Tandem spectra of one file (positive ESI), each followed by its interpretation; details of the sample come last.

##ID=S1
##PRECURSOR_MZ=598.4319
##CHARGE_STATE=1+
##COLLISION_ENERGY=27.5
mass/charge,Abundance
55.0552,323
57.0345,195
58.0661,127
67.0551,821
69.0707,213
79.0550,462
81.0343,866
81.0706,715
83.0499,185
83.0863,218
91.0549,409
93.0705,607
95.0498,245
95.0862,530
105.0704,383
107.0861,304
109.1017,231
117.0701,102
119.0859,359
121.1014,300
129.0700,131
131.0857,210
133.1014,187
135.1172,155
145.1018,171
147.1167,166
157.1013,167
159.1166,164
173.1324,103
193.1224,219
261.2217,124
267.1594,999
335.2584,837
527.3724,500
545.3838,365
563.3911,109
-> Ion C33H60NO8+, likely [M+NH4]+ of C33H56O8; structure open. Estimated probability 0.93.
Peaks:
545.3838 C33H53O6+ loss of 2 H2O + NH3
335.2584 C21H35O3+
267.1594 C15H23O4+
261.2217 C18H29O+
193.1224 C12H17O2+
173.1324 C13H17+
159.1166 C12H15+
157.1013 C12H13+
147.1167 C11H15+
145.1018 C11H13+
135.1172 C10H15+
133.1014 C10H13+
131.0857 C10H11+
129.0700 C10H9+
121.1014 C9H13+
119.0859 C9H11+
117.0701 C9H9+
109.1017 C8H13+
107.0861 C8H11+
105.0704 C8H9+
95.0862 C7H11+
95.0498 C6H7O+
93.0705 C7H9+
91.0549 C7H7+
83.0863 C6H11+
83.0499 C5H7O+
81.0706 C6H9+
81.0343 C5H5O+
79.0550 C6H7+
69.0707 C5H9+
67.0551 C5H7+
57.0345 C3H5O+
55.0552 C4H7+

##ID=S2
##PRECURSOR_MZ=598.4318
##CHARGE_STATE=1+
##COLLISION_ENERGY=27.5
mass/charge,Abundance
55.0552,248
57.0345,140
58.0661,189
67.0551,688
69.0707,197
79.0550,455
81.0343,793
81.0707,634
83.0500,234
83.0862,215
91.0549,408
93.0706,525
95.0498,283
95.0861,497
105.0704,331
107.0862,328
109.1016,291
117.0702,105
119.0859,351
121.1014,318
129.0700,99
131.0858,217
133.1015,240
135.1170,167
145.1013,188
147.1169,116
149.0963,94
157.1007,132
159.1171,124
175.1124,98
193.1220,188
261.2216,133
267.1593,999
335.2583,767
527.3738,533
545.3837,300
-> Ion C33H60NO8+, likely [M+NH4]+ of C33H56O8; structure open. Estimated probability 0.93.
Peaks:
545.3837 C33H53O6+ loss of 2 H2O + NH3
527.3738 C33H51O5+ loss of H9NO3
335.2583 C21H35O3+
267.1593 C15H23O4+
261.2216 C18H29O+
193.1220 C12H17O2+
175.1124 C12H15O+
159.1171 C12H15+
157.1007 C12H13+
149.0963 C10H13O+
147.1169 C11H15+
145.1013 C11H13+
135.1170 C10H15+
133.1015 C10H13+
131.0858 C10H11+
129.0700 C10H9+
121.1014 C9H13+
119.0859 C9H11+
117.0702 C9H9+
109.1016 C8H13+
107.0862 C8H11+
105.0704 C8H9+
95.0861 C7H11+
95.0498 C6H7O+
93.0706 C7H9+
91.0549 C7H7+
83.0862 C6H11+
83.0500 C5H7O+
81.0707 C6H9+
81.0343 C5H5O+
79.0550 C6H7+
69.0707 C5H9+
67.0551 C5H7+
57.0345 C3H5O+
55.0552 C4H7+

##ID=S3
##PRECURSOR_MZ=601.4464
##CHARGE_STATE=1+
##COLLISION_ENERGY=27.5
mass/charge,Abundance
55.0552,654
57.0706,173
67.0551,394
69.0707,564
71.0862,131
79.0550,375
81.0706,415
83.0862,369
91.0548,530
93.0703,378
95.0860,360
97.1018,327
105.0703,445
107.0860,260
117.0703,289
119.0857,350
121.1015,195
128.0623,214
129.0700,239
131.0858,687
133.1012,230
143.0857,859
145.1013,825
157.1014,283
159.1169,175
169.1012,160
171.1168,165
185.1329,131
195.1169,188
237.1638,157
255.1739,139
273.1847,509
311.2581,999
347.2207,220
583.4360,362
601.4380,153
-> Composition C37H61O6+; not identified further. Estimated probability 0.95.
Peaks:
583.4360 C37H59O5+ loss of H2O
311.2581 C19H35O3+
273.1847 C18H25O2+
237.1638 C18H21+
195.1169 C15H15+
185.1329 C14H17+
171.1168 C13H15+
169.1012 C13H13+
159.1169 C12H15+
157.1014 C12H13+
145.1013 C11H13+
143.0857 C11H11+
133.1012 C10H13+
131.0858 C10H11+
129.0700 C10H9+
128.0623 C10H8+•
121.1015 C9H13+
119.0857 C9H11+
117.0703 C9H9+
107.0860 C8H11+
105.0703 C8H9+
97.1018 C7H13+
95.0860 C7H11+
93.0703 C7H9+
91.0548 C7H7+
83.0862 C6H11+
81.0706 C6H9+
79.0550 C6H7+
71.0862 C5H11+
69.0707 C5H9+
67.0551 C5H7+
57.0706 C4H9+
55.0552 C4H7+

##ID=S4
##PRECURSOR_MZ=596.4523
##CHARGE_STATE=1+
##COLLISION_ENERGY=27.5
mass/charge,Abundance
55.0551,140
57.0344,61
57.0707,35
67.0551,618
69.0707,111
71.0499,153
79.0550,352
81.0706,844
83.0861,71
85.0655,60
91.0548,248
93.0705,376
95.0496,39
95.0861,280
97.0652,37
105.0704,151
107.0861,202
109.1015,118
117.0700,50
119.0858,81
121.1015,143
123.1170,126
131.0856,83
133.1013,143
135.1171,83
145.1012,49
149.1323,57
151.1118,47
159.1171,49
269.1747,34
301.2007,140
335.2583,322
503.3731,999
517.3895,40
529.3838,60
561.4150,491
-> Ion C34H62NO7+, likely [M+NH4]+ of C34H58O7; structure open. Estimated probability 0.91.
Peaks:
561.4150 C34H57O6+ loss of H2O + NH3
517.3895 C32H53O5+ loss of C2H9NO2
503.3731 C31H51O5+ loss of C3H11NO2
335.2583 C21H35O3+
159.1171 C12H15+
151.1118 C10H15O+
149.1323 C11H17+
145.1012 C11H13+
135.1171 C10H15+
133.1013 C10H13+
131.0856 C10H11+
123.1170 C9H15+
121.1015 C9H13+
119.0858 C9H11+
117.0700 C9H9+
109.1015 C8H13+
107.0861 C8H11+
105.0704 C8H9+
95.0861 C7H11+
93.0705 C7H9+
91.0548 C7H7+
85.0655 C5H9O+
83.0861 C6H11+
81.0706 C6H9+
79.0550 C6H7+
71.0499 C4H7O+
69.0707 C5H9+
67.0551 C5H7+
57.0344 C3H5O+
55.0551 C4H7+

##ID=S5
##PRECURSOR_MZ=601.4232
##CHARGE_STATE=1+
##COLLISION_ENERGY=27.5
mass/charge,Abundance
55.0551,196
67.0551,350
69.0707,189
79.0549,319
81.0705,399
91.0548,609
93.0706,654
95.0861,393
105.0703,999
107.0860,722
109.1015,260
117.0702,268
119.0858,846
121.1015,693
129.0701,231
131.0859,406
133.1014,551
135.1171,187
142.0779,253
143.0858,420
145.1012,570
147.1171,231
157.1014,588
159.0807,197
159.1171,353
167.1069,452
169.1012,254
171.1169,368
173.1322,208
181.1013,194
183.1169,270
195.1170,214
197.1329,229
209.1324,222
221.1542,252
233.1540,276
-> Composition C40H57O4+; not identified further. Estimated probability 0.99.
Peaks:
233.1540 C15H21O2+
221.1542 C14H21O2+
209.1324 C16H17+
197.1329 C15H17+
195.1170 C15H15+
183.1169 C14H15+
181.1013 C14H13+
173.1322 C13H17+
171.1169 C13H15+
169.1012 C13H13+
167.1069 C10H15O2+
159.1171 C12H15+
159.0807 C11H11O+
157.1014 C12H13+
147.1171 C11H15+
145.1012 C11H13+
143.0858 C11H11+
142.0779 C11H10+•
135.1171 C10H15+
133.1014 C10H13+
131.0859 C10H11+
129.0701 C10H9+
121.1015 C9H13+
119.0858 C9H11+
117.0702 C9H9+
109.1015 C8H13+
107.0860 C8H11+
105.0703 C8H9+
95.0861 C7H11+
93.0706 C7H9+
91.0548 C7H7+
81.0705 C6H9+
79.0549 C6H7+
69.0707 C5H9+
67.0551 C5H7+
55.0551 C4H7+

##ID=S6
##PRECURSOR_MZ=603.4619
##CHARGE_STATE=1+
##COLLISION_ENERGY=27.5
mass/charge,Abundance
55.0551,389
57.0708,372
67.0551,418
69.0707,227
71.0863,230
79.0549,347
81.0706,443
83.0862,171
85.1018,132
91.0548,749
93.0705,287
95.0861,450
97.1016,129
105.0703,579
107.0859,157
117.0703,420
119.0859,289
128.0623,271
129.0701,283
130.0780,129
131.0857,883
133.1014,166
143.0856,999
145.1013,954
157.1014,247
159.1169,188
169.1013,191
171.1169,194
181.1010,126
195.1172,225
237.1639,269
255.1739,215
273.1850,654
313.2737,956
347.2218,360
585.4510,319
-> Ion C37H63O6+, likely [M+H-2H2O]+ of C37H66O8; structure open. Estimated probability 0.71.
Peaks:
585.4510 C37H61O5+ loss of H2O
347.2218 C21H31O4+
313.2737 C19H37O3+
273.1850 C18H25O2+
237.1639 C18H21+
195.1172 C15H15+
181.1010 C14H13+
171.1169 C13H15+
169.1013 C13H13+
159.1169 C12H15+
157.1014 C12H13+
145.1013 C11H13+
143.0856 C11H11+
133.1014 C10H13+
131.0857 C10H11+
130.0780 C10H10+•
129.0701 C10H9+
128.0623 C10H8+•
119.0859 C9H11+
117.0703 C9H9+
107.0859 C8H11+
105.0703 C8H9+
97.1016 C7H13+
95.0861 C7H11+
93.0705 C7H9+
91.0548 C7H7+
85.1018 C6H13+
83.0862 C6H11+
81.0706 C6H9+
79.0549 C6H7+
71.0863 C5H11+
69.0707 C5H9+
67.0551 C5H7+
57.0708 C4H9+
55.0551 C4H7+

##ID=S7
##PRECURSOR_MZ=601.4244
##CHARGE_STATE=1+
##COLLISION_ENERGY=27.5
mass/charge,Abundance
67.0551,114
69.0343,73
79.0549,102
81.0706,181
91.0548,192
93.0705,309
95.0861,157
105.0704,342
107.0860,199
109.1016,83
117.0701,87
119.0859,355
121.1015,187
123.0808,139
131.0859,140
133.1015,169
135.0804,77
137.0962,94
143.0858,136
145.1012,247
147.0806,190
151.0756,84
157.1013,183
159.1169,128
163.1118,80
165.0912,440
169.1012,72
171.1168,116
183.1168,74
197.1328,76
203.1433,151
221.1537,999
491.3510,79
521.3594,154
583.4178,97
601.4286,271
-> Composition C40H57O4+; not identified further. Class: Prenol lipids. Estimated probability 0.98.
Peaks:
601.4286 precursor
583.4178 C40H55O3+ loss of H2O
221.1537 C14H21O2+
203.1433 C14H19O+
197.1328 C15H17+
183.1168 C14H15+
171.1168 C13H15+
169.1012 C13H13+
165.0912 C10H13O2+
163.1118 C11H15O+
159.1169 C12H15+
157.1013 C12H13+
151.0756 C9H11O2+
147.0806 C10H11O+
145.1012 C11H13+
143.0858 C11H11+
137.0962 C9H13O+
135.0804 C9H11O+
133.1015 C10H13+
131.0859 C10H11+
123.0808 C8H11O+
121.1015 C9H13+
119.0859 C9H11+
117.0701 C9H9+
109.1016 C8H13+
107.0860 C8H11+
105.0704 C8H9+
95.0861 C7H11+
93.0705 C7H9+
91.0548 C7H7+
81.0706 C6H9+
79.0549 C6H7+
69.0343 C4H5O+
67.0551 C5H7+

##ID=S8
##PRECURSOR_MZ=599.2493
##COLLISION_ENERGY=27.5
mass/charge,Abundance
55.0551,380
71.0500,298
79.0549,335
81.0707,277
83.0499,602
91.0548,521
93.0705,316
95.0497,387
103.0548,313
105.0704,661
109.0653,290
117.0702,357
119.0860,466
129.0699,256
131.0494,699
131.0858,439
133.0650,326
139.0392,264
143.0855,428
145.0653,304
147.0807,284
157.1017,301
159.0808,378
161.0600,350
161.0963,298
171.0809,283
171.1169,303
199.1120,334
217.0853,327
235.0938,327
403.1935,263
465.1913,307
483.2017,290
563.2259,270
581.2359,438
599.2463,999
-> Unassigned.

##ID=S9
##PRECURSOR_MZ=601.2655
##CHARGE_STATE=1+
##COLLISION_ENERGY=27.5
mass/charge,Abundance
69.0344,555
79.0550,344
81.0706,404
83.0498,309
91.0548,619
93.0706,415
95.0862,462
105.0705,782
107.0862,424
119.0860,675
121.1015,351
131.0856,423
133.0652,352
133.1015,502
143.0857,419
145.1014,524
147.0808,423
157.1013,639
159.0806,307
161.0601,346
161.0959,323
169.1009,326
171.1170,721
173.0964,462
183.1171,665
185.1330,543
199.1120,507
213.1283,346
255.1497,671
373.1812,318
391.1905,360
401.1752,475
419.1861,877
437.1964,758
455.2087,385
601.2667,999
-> Composition C32H41O11+; not identified further. Estimated probability 0.99.
Peaks:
601.2667 precursor
455.2087 C26H31O7+ loss of C6H10O4
437.1964 C26H29O6+ loss of C6H12O5
419.1861 C26H27O5+ loss of C6H14O6
391.1905 C25H27O4+
373.1812 C25H25O3+
213.1283 C15H17O+
199.1120 C14H15O+
185.1330 C14H17+
183.1171 C14H15+
173.0964 C12H13O+
171.1170 C13H15+
169.1009 C13H13+
161.0959 C11H13O+
161.0601 C10H9O2+
159.0806 C11H11O+
157.1013 C12H13+
147.0808 C10H11O+
145.1014 C11H13+
143.0857 C11H11+
133.1015 C10H13+
133.0652 C9H9O+
131.0856 C10H11+
121.1015 C9H13+
119.0860 C9H11+
107.0862 C8H11+
105.0705 C8H9+
95.0862 C7H11+
93.0706 C7H9+
91.0548 C7H7+
83.0498 C5H7O+
81.0706 C6H9+
79.0550 C6H7+
69.0344 C4H5O+

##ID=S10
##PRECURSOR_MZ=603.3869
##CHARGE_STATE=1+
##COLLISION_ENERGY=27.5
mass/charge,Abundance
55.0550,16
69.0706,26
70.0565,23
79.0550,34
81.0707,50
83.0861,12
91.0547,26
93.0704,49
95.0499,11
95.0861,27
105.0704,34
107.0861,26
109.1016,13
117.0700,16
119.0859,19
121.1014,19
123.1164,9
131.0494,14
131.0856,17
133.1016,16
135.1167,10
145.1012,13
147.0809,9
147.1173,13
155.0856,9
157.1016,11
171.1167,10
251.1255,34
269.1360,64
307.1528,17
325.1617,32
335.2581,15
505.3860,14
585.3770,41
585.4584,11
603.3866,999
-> Ion C33H56NaO8+, likely [M+Na]+ of C33H56O8; structure open. Estimated probability 0.97.
Peaks:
603.3866 precursor
585.3770 C33H54NaO7+ loss of H2O
335.2581 C21H35O3+
307.1528 C15H24NaO5+
269.1360 C12H22NaO5+
251.1255 C12H20NaO4+
171.1167 C13H15+
157.1016 C12H13+
155.0856 C12H11+
147.1173 C11H15+
147.0809 C10H11O+
145.1012 C11H13+
135.1167 C10H15+
133.1016 C10H13+
131.0856 C10H11+
131.0494 C9H7O+
123.1164 C9H15+
121.1014 C9H13+
119.0859 C9H11+
117.0700 C9H9+
109.1016 C8H13+
107.0861 C8H11+
105.0704 C8H9+
95.0861 C7H11+
95.0499 C6H7O+
93.0704 C7H9+
91.0547 C7H7+
83.0861 C6H11+
81.0707 C6H9+
79.0550 C6H7+
69.0706 C5H9+
55.0550 C4H7+

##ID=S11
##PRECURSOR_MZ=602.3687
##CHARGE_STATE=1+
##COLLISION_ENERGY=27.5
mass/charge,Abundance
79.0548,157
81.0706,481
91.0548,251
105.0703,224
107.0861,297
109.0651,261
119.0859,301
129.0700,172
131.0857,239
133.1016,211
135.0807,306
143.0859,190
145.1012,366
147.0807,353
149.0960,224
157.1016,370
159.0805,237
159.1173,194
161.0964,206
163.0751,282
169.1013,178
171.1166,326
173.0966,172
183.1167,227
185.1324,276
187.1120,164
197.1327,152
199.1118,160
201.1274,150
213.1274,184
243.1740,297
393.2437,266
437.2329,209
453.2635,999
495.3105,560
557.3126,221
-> Ion C34H52NO8+, likely [M+NH4]+ of C34H48O8; structure open. Estimated probability 0.97.
Peaks:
557.3126 C32H45O8+ loss of C2H7N
495.3105 C31H43O5+ loss of C3H9NO3
453.2635 C28H37O5+ loss of C6H15NO3
393.2437 C26H33O3+
213.1274 C15H17O+
201.1274 C14H17O+
199.1118 C14H15O+
197.1327 C15H17+
187.1120 C13H15O+
185.1324 C14H17+
183.1167 C14H15+
173.0966 C12H13O+
171.1166 C13H15+
169.1013 C13H13+
163.0751 C10H11O2+
161.0964 C11H13O+
159.1173 C12H15+
159.0805 C11H11O+
157.1016 C12H13+
149.0960 C10H13O+
147.0807 C10H11O+
145.1012 C11H13+
143.0859 C11H11+
135.0807 C9H11O+
133.1016 C10H13+
131.0857 C10H11+
129.0700 C10H9+
119.0859 C9H11+
109.0651 C7H9O+
107.0861 C8H11+
105.0703 C8H9+
91.0548 C7H7+
81.0706 C6H9+
79.0548 C6H7+

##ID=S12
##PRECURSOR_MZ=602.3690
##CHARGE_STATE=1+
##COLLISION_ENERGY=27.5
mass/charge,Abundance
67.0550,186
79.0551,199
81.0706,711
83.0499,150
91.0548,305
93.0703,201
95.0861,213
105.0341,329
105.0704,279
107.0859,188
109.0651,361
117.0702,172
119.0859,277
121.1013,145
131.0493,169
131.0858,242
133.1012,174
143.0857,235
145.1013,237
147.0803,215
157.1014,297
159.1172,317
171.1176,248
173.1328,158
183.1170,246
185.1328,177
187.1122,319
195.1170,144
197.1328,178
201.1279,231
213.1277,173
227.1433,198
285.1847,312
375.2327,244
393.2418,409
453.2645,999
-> Ion C34H52NO8+, likely [M+NH4]+ of C34H48O8; structure open. Estimated probability 0.98.
Peaks:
453.2645 C28H37O5+ loss of C6H15NO3
227.1433 C16H19O+
213.1277 C15H17O+
201.1279 C14H17O+
197.1328 C15H17+
195.1170 C15H15+
187.1122 C13H15O+
185.1328 C14H17+
183.1170 C14H15+
173.1328 C13H17+
171.1176 C13H15+
159.1172 C12H15+
157.1014 C12H13+
147.0803 C10H11O+
145.1013 C11H13+
143.0857 C11H11+
133.1012 C10H13+
131.0858 C10H11+
131.0493 C9H7O+
121.1013 C9H13+
119.0859 C9H11+
117.0702 C9H9+
109.0651 C7H9O+
107.0859 C8H11+
105.0704 C8H9+
105.0341 C7H5O+
95.0861 C7H11+
93.0703 C7H9+
91.0548 C7H7+
83.0499 C5H7O+
81.0706 C6H9+
79.0551 C6H7+
67.0550 C5H7+

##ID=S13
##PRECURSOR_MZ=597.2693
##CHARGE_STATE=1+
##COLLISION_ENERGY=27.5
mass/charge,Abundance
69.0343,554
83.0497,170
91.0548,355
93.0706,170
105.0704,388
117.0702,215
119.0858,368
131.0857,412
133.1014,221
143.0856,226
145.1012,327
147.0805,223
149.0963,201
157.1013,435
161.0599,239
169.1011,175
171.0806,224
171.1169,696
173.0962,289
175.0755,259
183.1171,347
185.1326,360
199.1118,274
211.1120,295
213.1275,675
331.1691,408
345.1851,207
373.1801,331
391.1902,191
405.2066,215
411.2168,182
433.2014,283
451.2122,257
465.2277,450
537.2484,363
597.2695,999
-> Composition C33H41O10+; not identified further. Estimated probability 0.97.
Peaks:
597.2695 precursor
537.2484 C31H37O8+ loss of C2H4O2
465.2277 C28H33O6+ loss of C5H8O4
451.2122 C27H31O6+ loss of C6H10O4
433.2014 C27H29O5+ loss of C6H12O5
411.2168 C25H31O5+ loss of C8H10O5
405.2066 C26H29O4+ loss of C7H12O6
391.1902 C25H27O4+
373.1801 C25H25O3+
345.1851 C24H25O2+
331.1691 C23H23O2+
213.1275 C15H17O+
211.1120 C15H15O+
199.1118 C14H15O+
185.1326 C14H17+
183.1171 C14H15+
175.0755 C11H11O2+
173.0962 C12H13O+
171.1169 C13H15+
171.0806 C12H11O+
169.1011 C13H13+
161.0599 C10H9O2+
157.1013 C12H13+
149.0963 C10H13O+
147.0805 C10H11O+
145.1012 C11H13+
143.0856 C11H11+
133.1014 C10H13+
131.0857 C10H11+
119.0858 C9H11+
117.0702 C9H9+
105.0704 C8H9+
93.0706 C7H9+
91.0548 C7H7+
83.0497 C5H7O+
69.0343 C4H5O+

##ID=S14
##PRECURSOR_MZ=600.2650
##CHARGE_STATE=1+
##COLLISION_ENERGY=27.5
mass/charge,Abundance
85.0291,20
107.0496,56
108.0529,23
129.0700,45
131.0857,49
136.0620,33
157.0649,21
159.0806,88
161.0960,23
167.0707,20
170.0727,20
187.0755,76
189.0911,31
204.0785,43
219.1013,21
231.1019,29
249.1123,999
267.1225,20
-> Ion C28H42NO13+, likely [M+NH4]+ of C28H38O13; structure open. Estimated probability 1.00.
Structure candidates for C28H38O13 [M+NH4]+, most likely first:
26% Lyoniresinol 9'-glucoside, COc1cc(C2c3c(cc(OC)c(O)c3OC)CC(CO)C2COC2OC(CO)C(O)C(O)C2O)cc(OC)c1O
7% Lyoniresinol 9-glucoside, COc1cc(C2c3c(cc(OC)c(O)c3OC)CC(COC3OC(CO)C(O)C(O)C3O)C2CO)cc(OC)c1O
67% other
Peaks:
249.1123 C14H17O4+
187.0755 C12H11O2+
159.0806 C11H11O+
131.0857 C10H11+
129.0700 C10H9+
107.0496 C7H7O+

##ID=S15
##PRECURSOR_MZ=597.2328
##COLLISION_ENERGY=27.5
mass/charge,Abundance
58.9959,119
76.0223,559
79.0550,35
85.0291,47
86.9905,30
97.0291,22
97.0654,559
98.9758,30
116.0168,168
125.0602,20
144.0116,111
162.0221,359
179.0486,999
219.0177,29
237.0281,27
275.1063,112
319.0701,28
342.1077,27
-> No confident match or formula.

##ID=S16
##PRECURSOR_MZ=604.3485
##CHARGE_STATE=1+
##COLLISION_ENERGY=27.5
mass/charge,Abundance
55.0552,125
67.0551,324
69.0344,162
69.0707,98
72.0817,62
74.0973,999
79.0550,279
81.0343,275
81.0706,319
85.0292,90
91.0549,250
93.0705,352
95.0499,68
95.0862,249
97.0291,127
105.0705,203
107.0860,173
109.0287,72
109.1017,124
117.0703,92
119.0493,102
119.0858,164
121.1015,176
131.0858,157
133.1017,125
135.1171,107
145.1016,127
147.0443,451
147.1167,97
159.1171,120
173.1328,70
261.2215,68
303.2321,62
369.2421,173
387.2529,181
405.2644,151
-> Composition C33H50NO9+; not identified further. Estimated probability 0.93.
Peaks:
405.2644 C24H37O5+ loss of C9H13NO4
387.2529 C24H35O4+
303.2321 C20H31O2+
261.2215 C18H29O+
173.1328 C13H17+
159.1171 C12H15+
147.1167 C11H15+
147.0443 C9H7O2+
145.1016 C11H13+
135.1171 C10H15+
133.1017 C10H13+
131.0858 C10H11+
121.1015 C9H13+
119.0858 C9H11+
119.0493 C8H7O+
117.0703 C9H9+
109.1017 C8H13+
109.0287 C6H5O2+
107.0860 C8H11+
105.0705 C8H9+
97.0291 C5H5O2+
95.0862 C7H11+
95.0499 C6H7O+
93.0705 C7H9+
91.0549 C7H7+
85.0292 C4H5O2+
81.0706 C6H9+
81.0343 C5H5O+
79.0550 C6H7+
69.0707 C5H9+
69.0344 C4H5O+
67.0551 C5H7+
55.0552 C4H7+

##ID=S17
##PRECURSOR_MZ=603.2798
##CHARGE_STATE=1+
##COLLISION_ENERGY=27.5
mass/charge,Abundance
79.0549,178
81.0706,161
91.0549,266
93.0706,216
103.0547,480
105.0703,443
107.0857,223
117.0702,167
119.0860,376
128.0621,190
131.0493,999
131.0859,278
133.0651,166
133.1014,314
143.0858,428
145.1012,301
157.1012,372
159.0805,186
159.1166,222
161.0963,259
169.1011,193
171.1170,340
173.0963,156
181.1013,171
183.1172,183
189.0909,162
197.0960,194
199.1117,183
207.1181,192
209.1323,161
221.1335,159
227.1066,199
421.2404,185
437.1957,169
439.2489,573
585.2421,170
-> Composition C32H43O11+; not identified further. Estimated probability 0.96.
Peaks:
439.2489 C27H35O5+ loss of C5H8O6
437.1957 C26H29O6+ loss of C6H14O5
227.1066 C15H15O2+
221.1335 C17H17+
209.1323 C16H17+
207.1181 C16H15+
199.1117 C14H15O+
197.0960 C14H13O+
189.0909 C12H13O2+
183.1172 C14H15+
181.1013 C14H13+
173.0963 C12H13O+
171.1170 C13H15+
169.1011 C13H13+
161.0963 C11H13O+
159.1166 C12H15+
159.0805 C11H11O+
157.1012 C12H13+
145.1012 C11H13+
143.0858 C11H11+
133.1014 C10H13+
133.0651 C9H9O+
131.0859 C10H11+
131.0493 C9H7O+
128.0621 C10H8+•
119.0860 C9H11+
117.0702 C9H9+
107.0857 C8H11+
105.0703 C8H9+
103.0547 C8H7+
93.0706 C7H9+
91.0549 C7H7+
81.0706 C6H9+
79.0549 C6H7+

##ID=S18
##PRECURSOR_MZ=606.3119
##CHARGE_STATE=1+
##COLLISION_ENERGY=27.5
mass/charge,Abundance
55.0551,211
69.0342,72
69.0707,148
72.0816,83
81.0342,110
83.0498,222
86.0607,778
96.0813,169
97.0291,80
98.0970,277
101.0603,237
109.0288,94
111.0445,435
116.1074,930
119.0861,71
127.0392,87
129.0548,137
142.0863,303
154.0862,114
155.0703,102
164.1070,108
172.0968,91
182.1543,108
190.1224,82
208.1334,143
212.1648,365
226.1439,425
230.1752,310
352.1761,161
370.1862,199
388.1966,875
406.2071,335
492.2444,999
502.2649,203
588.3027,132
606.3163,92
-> Composition C28H48NO13+; not identified further. Estimated probability 0.95.
Peaks:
606.3163 precursor
588.3027 C28H46NO12+ loss of H2O
502.2649 C24H40NO10+ loss of C4H8O3
492.2444 C22H38NO11+ loss of C6H10O2
406.2071 C18H32NO9+
388.1966 C18H30NO8+
370.1862 C18H28NO7+
352.1761 C18H26NO6+
230.1752 C12H24NO3+
226.1439 C12H20NO3+
212.1648 C12H22NO2+
208.1334 C12H18NO2+
190.1224 C12H16NO+
182.1543 C11H20NO+
172.0968 C8H14NO3+
164.1070 C10H14NO+
155.0703 C8H11O3+
154.0862 C8H12NO2+
142.0863 C7H12NO2+
129.0548 C6H9O3+
127.0392 C6H7O3+
119.0861 C9H11+
116.1074 C6H14NO+
111.0445 C6H7O2+
109.0288 C6H5O2+
101.0603 C5H9O2+
98.0970 C6H12N+
97.0291 C5H5O2+
96.0813 C6H10N+
86.0607 C4H8NO+
83.0498 C5H7O+
81.0342 C5H5O+
72.0816 C4H10N+
69.0707 C5H9+
69.0342 C4H5O+
55.0551 C4H7+

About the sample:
Source given for the study: Melia azedarach
Mass spectrometer: Q Exactive
Title: Reference metabolome of Melia azedarach, several tissues, redundant spectra removed
